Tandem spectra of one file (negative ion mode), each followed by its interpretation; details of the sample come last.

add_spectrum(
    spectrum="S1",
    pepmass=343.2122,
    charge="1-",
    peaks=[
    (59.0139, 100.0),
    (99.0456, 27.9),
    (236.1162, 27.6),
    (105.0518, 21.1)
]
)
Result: Ion formula C18H31O6-; adduct and structure open. Confidence 0.93. Retention time: 10.0 min. Collision energy 30.
Peak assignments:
- 59.0139 C2H3O2-
- 99.0456 C5H7O2-

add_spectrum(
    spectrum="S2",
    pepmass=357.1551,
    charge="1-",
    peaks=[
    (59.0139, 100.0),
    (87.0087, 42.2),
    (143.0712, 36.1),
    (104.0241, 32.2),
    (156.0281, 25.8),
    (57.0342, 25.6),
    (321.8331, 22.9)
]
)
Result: Ion formula C17H25O8-; adduct and structure open. Confidence 0.96. Retention time: 10.0 min. Collision energy 30.
Peak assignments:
- 57.0342 C3H5O-
- 59.0139 C2H3O2-
- 87.0087 C3H3O3-
- 143.0712 C7H11O3-

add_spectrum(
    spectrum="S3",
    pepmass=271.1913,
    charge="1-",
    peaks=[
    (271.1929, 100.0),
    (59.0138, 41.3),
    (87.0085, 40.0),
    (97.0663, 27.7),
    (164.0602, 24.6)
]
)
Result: Ion formula C15H27O4-; adduct and structure open. Confidence 0.91. Retention time: 10.0 min. Collision energy 30.
Peak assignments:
- 59.0138 C2H3O2-
- 87.0085 C3H3O3-
- 97.0663 C6H9O-
- 271.1929 C15H27O4- precursor

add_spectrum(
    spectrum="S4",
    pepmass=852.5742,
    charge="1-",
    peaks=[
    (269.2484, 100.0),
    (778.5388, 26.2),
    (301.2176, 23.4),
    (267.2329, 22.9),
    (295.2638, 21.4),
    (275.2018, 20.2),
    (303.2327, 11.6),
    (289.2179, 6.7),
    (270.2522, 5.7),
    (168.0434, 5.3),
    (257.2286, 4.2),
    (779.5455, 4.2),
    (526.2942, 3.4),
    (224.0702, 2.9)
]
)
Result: Lipid: PC 37:5 (C45H80NO8P, [M+CH3COO]-). Only the total of carbons and double bonds is known. Retention time: 10.1 min. Collision energy 30.
Peak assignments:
- 168.0434 C4H11NO4P-
- 267.2329 C17H31O2-
- 269.2484 C17H33O2-
- 275.2018 C18H27O2-
- 289.2179 C19H29O2-
- 295.2638 C19H35O2-
- 301.2176 C20H29O2-
- 303.2327 C20H31O2-
- 778.5388 C44H77NO8P- (loss of C3H6O2)

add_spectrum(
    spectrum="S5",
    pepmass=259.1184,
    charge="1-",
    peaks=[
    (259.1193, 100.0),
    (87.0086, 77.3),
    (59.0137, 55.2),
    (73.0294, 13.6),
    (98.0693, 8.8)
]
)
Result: Ion formula C12H19O6-; adduct and structure open. Confidence 0.99. Retention time: 10.1 min. Collision energy 30.
Peak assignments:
- 59.0137 C2H3O2-
- 73.0294 C3H5O2-
- 87.0086 C3H3O3-
- 259.1193 C12H19O6- precursor

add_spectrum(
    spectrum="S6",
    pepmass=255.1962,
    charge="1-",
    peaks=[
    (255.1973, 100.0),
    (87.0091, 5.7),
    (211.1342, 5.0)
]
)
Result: Ion formula C15H27O3-; adduct and structure open. Confidence 0.98. Retention time: 10.1 min. Collision energy 30.
Peak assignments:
- 87.0091 C3H3O3-
- 211.1342 C12H19O3- (loss of C3H8)
- 255.1973 C15H27O3- precursor

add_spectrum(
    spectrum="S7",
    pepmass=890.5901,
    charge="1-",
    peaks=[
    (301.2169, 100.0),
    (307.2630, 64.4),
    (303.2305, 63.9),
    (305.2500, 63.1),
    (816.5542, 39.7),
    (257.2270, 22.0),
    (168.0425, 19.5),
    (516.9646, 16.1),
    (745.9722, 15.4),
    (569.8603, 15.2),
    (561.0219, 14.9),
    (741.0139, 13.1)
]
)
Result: Level 3: PC 20:2_20:5 | C48H82NO8P | [M+CH3COO]-. Chain lengths come from the fragments; sn-positions and double-bond positions are open. Retention time: 10.1 min. Collision energy 30.
Peak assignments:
- 168.0425 C4H11NO4P-
- 257.2270 C19H29-
- 301.2169 C20H29O2-
- 816.5542 C47H79NO8P- (loss of C3H6O2)

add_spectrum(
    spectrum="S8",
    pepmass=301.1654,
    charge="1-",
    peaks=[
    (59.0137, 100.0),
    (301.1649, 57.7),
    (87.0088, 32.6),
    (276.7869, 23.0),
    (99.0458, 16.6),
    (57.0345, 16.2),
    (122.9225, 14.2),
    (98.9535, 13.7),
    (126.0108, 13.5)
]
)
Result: Ion formula C15H25O6-; adduct and structure open. Confidence 1.00. Retention time: 10.1 min. Collision energy 30.
Peak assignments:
- 57.0345 C3H5O-
- 59.0137 C2H3O2-
- 87.0088 C3H3O3-
- 99.0458 C5H7O2-
- 301.1649 C15H25O6- precursor

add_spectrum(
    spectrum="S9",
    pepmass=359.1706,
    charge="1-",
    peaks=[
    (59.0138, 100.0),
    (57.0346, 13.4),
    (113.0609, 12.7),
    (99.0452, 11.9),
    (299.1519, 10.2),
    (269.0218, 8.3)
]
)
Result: Ion formula C17H27O8-; adduct and structure open. Confidence 0.99. Retention time: 10.1 min. Collision energy 30.
Peak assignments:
- 57.0346 C3H5O-
- 59.0138 C2H3O2-
- 99.0452 C5H7O2-
- 113.0609 C6H9O2-

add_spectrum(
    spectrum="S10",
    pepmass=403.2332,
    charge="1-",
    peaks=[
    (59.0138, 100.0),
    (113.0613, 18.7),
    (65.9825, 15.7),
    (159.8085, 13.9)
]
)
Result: Ion formula C20H35O8-; adduct and structure open. Confidence 0.96. Retention time: 10.1 min. Collision energy 30.
Peak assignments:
- 59.0138 C2H3O2-
- 113.0613 C6H9O2-

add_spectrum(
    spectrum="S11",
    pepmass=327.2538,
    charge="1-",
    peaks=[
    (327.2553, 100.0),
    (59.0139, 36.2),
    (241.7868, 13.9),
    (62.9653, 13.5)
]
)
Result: Ion formula C19H35O4-; adduct and structure open. Confidence 0.92. Retention time: 10.1 min. Collision energy 30.
Peak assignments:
- 59.0139 C2H3O2-
- 327.2553 C19H35O4- precursor

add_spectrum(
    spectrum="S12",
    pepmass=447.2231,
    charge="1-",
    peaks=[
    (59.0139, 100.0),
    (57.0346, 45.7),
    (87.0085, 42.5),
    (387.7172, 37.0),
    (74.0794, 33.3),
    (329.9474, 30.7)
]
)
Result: Ion formula C21H35O10-; adduct and structure open. Confidence 0.99. Retention time: 10.1 min. Collision energy 30.
Peak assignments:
- 57.0346 C3H5O-
- 59.0139 C2H3O2-
- 87.0085 C3H3O3-

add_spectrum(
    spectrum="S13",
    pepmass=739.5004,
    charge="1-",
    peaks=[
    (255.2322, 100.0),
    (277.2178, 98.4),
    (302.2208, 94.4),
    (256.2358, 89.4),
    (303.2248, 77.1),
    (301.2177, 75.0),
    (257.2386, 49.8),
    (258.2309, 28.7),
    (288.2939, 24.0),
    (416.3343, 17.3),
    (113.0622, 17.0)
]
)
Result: No annotation. Retention time: 10.1 min. Collision energy 30.

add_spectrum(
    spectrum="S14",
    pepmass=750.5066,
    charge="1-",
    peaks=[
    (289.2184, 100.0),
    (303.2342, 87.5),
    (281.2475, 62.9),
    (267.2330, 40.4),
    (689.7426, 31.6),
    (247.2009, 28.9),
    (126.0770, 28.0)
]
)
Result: Ion C42H73NO8P-, likely [M-H]- of C42H74NO8P; structure open. Class: Glycerophospholipids. Confidence 0.97. Retention time: 10.1 min. Collision energy 30.
Peak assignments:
- 267.2330 C17H31O2-
- 281.2475 C18H33O2-

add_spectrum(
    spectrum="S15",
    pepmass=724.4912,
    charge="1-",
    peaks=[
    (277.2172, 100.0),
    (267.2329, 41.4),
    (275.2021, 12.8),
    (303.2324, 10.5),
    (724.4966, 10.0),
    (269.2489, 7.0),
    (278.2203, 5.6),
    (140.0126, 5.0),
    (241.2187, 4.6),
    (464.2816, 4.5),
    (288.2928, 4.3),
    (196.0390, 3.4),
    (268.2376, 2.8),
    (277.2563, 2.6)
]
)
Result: Fragments are those of a phosphatidylethanolamine. Mass fits PE 17:1_18:3, C40H72NO8P, as [M-H]-. Retention time: 10.1 min. Collision energy 30.
Peak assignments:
- 140.0126 C2H7NO4P-
- 267.2329 C17H31O2-
- 269.2489 C17H33O2-
- 275.2021 C18H27O2-
- 277.2172 C18H29O2-
- 303.2324 C20H31O2-
- 724.4966 C40H71NO8P- precursor

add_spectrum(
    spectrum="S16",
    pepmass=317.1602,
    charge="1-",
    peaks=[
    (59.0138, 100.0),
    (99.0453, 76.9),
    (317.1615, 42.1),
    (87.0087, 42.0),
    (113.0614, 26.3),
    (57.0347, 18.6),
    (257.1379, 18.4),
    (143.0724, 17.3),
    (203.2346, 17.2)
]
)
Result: Ion formula C15H25O7-; adduct and structure open. Confidence 0.92. Retention time: 10.1 min. Collision energy 30.
Peak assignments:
- 57.0347 C3H5O-
- 59.0138 C2H3O2-
- 87.0087 C3H3O3-
- 99.0453 C5H7O2-
- 113.0614 C6H9O2-
- 317.1615 C15H25O7- precursor

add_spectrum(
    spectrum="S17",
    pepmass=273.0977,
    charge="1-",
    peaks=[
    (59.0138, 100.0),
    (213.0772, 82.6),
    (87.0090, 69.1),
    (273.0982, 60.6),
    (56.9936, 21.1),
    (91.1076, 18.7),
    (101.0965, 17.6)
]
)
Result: Ion formula C12H17O7-; adduct and structure open. Confidence 0.99. Retention time: 10.1 min. Collision energy 30.
Peak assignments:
- 59.0138 C2H3O2-
- 87.0090 C3H3O3-
- 101.0965 C6H13O-
- 213.0772 C10H13O5- (loss of C2H4O2)
- 273.0982 C12H17O7- precursor

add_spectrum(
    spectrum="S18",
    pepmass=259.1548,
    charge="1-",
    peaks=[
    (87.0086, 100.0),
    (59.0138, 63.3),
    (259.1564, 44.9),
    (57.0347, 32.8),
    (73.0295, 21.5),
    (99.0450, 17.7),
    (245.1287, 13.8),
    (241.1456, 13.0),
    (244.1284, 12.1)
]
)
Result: Ion formula C13H23O5-; adduct and structure open. Confidence 1.00. Retention time: 10.1 min. Collision energy 30.
Peak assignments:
- 57.0347 C3H5O-
- 59.0138 C2H3O2-
- 73.0295 C3H5O2-
- 87.0086 C3H3O3-
- 99.0450 C5H7O2-
- 259.1564 C13H23O5- precursor

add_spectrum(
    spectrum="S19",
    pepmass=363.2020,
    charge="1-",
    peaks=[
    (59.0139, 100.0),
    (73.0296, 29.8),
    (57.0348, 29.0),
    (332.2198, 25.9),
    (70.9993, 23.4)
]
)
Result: Ion formula C17H31O8-; adduct and structure open. Confidence 0.93. Retention time: 10.1 min. Collision energy 30.
Peak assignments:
- 57.0348 C3H5O-
- 59.0139 C2H3O2-
- 73.0296 C3H5O2-

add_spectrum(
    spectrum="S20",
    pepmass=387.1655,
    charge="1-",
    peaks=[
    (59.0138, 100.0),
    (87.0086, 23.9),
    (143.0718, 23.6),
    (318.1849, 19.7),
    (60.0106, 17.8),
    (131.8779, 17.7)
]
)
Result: Ion formula C18H27O9-; adduct and structure open. Confidence 0.99. Retention time: 10.1 min. Collision energy 30.
Peak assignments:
- 59.0138 C2H3O2-
- 87.0086 C3H3O3-
- 143.0718 C7H11O3-

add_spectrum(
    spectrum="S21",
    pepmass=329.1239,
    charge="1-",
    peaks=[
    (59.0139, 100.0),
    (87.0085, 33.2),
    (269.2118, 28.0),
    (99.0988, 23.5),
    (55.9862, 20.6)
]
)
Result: Ion formula C15H21O8-; adduct and structure open. Confidence 0.90. Retention time: 10.1 min. Collision energy 30.
Peak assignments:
- 59.0139 C2H3O2-
- 87.0085 C3H3O3-

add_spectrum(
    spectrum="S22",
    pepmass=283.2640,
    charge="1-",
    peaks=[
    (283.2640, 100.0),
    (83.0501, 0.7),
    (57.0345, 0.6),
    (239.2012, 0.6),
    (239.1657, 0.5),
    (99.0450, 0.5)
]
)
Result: Ion formula C18H35O2-; adduct and structure open. Class: Fatty Acyls. Possibly formed in the source. Confidence 1.00. Retention time: 10.1 min. Collision energy 30.
Peak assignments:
- 57.0345 C3H5O-
- 83.0501 C5H7O-
- 99.0450 C5H7O2-
- 239.2012 C15H27O2- (loss of C3H8)
- 283.2640 C18H35O2- precursor

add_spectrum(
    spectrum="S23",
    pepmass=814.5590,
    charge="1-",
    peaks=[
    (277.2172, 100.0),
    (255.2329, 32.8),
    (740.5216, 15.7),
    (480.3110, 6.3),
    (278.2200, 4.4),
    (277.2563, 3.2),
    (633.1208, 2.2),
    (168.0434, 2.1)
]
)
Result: Head-group and chain ions give phosphatidylcholine: PC 16:0_18:3, C42H78NO8P, [M+CH3COO]-. Chain lengths come from the fragments; sn-positions and double-bond positions are open. Retention time: 10.1 min. Collision energy 30.
Peak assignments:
- 255.2329 C16H31O2-
- 277.2172 C18H29O2-
- 740.5216 C41H75NO8P- (loss of C3H6O2)

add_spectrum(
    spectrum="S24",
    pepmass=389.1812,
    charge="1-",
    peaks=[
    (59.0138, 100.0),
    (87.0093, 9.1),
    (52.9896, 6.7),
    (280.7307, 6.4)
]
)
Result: Ion formula C18H29O9-; adduct and structure open. Confidence 0.97. Retention time: 10.1 min. Collision energy 30.
Peak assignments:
- 59.0138 C2H3O2-
- 87.0093 C3H3O3-

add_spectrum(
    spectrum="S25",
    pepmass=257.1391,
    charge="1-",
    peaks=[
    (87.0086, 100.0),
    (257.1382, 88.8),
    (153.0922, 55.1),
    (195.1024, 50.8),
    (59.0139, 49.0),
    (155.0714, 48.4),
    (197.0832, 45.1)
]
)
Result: Ion formula C13H21O5-; adduct and structure open. Confidence 0.96. Retention time: 10.1 min. Collision energy 30.
Peak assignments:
- 59.0139 C2H3O2-
- 87.0086 C3H3O3-
- 153.0922 C9H13O2-
- 155.0714 C8H11O3-
- 195.1024 C11H15O3- (loss of C2H6O2)
- 257.1382 C13H21O5- precursor

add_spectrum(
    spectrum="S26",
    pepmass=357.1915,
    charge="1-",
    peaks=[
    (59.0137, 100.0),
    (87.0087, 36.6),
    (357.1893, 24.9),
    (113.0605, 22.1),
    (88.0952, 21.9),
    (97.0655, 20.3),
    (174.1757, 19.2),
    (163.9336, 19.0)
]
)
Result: Ion formula C18H29O7-; adduct and structure open. Confidence 0.99. Retention time: 10.1 min. Collision energy 30.
Peak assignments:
- 59.0137 C2H3O2-
- 87.0087 C3H3O3-
- 97.0655 C6H9O-
- 113.0605 C6H9O2-
- 357.1893 C18H29O7- precursor

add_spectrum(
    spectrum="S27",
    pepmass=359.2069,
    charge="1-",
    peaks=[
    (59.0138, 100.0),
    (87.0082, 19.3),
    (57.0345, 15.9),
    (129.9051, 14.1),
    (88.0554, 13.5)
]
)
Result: Ion formula C18H31O7-; adduct and structure open. Confidence 0.94. Retention time: 10.1 min. Collision energy 30.
Peak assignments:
- 57.0345 C3H5O-
- 59.0138 C2H3O2-
- 87.0082 C3H3O3-

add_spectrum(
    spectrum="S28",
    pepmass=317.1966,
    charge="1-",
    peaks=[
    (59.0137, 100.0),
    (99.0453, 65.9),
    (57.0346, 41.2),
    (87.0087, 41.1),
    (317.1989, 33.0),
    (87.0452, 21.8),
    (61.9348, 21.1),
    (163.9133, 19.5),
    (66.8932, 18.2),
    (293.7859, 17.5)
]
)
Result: Ion formula C16H29O6-; adduct and structure open. Confidence 0.98. Retention time: 10.1 min. Collision energy 30.
Peak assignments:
- 57.0346 C3H5O-
- 59.0137 C2H3O2-
- 87.0087 C3H3O3-
- 87.0452 C4H7O2-
- 99.0453 C5H7O2-
- 317.1989 C16H29O6- precursor

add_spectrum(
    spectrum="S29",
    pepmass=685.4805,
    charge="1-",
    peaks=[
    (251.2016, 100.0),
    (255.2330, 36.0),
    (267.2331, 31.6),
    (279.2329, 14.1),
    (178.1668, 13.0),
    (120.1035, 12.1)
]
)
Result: Ion C38H70O8P-, likely [M-H]- of C38H71O8P; structure open. Class: Glycerophospholipids. Confidence 0.98. Retention time: 10.1 min. Collision energy 30.
Peak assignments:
- 251.2016 C16H27O2-
- 255.2330 C16H31O2-
- 267.2331 C17H31O2-
- 279.2329 C18H31O2-
Ranked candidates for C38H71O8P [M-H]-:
- CCCC=CCC=CCCCCCCCC(=O)OC(COC(=O)CCCCCCCCCCCCCCCC)COP(=O)(O)OCC (16%)
- CCCC=CCC=CCCCCCCCC(=O)OC(COC(=O)CCCCCCCCCCCCCCCCC)COP(=O)(O)OC (9%)
- none of these (75%)

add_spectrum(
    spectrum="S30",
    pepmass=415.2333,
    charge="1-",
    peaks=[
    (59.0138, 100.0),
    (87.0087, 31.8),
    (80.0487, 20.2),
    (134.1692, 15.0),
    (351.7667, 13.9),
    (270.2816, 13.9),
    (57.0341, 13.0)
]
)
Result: Ion formula C21H35O8-; adduct and structure open. Confidence 0.99. Retention time: 10.1 min. Collision energy 30.
Peak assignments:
- 57.0341 C3H5O-
- 59.0138 C2H3O2-
- 87.0087 C3H3O3-

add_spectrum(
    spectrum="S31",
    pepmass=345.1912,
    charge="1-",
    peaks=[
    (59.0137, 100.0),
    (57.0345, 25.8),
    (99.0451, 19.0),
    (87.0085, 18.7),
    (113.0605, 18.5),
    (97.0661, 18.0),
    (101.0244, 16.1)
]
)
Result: Ion formula C17H29O7-; adduct and structure open. Confidence 0.98. Retention time: 10.1 min. Collision energy 30.
Peak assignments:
- 57.0345 C3H5O-
- 59.0137 C2H3O2-
- 87.0085 C3H3O3-
- 97.0661 C6H9O-
- 99.0451 C5H7O2-
- 101.0244 C4H5O3-
- 113.0605 C6H9O2-

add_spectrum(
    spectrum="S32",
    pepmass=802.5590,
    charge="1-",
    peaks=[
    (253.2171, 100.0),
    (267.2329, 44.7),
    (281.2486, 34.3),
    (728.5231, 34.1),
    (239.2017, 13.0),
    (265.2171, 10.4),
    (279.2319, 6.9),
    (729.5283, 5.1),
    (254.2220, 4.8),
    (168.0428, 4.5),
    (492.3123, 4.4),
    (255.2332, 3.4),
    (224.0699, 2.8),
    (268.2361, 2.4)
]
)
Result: Fragments are those of a phosphatidylcholine. Mass fits PC 16:1_17:1, C41H78NO8P, as [M+CH3COO]-. Chain lengths come from the fragments; sn-positions and double-bond positions are open. Retention time: 10.2 min. Collision energy 30.
Peak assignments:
- 168.0428 C4H11NO4P-
- 239.2017 C15H27O2-
- 253.2171 C16H29O2-
- 265.2171 C17H29O2-
- 267.2329 C17H31O2-
- 279.2319 C18H31O2-
- 281.2486 C18H33O2-
- 728.5231 C40H75NO8P- (loss of C3H6O2)

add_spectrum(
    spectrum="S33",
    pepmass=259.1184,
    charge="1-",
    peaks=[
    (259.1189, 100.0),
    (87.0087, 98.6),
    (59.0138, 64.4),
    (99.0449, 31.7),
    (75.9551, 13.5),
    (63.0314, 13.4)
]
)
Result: Ion formula C12H19O6-; adduct and structure open. Confidence 0.97. Retention time: 10.2 min. Collision energy 30.
Peak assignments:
- 59.0138 C2H3O2-
- 87.0087 C3H3O3-
- 99.0449 C5H7O2-
- 259.1189 C12H19O6- precursor
Ranked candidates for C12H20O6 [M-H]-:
- 8-[(2S,4S)-2,4-dihydroxy-3-oxooxolan-2-yl]octanoic acid, O=C(O)CCCCCCCC1(O)OCC(O)C1=O (9%)
- 2,4-dihydroxy-2,4-dimethyl-3,5-dioxodecanoic acid, CCCCCC(=O)C(C)(O)C(=O)C(C)(O)C(=O)O (4%)
- none of these (87%)

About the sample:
Species: Caenorhabditis elegans
Mass spectrometer: Thermo Orbitrap ID-X Tribrid
Medium: NGM plates with OP50, 51 mM NaCl
Method: negative mode lipidomics, C18
Genotype: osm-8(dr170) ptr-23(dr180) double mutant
Material: whole worms (day 1 adults)
Time: day 1 adult
Run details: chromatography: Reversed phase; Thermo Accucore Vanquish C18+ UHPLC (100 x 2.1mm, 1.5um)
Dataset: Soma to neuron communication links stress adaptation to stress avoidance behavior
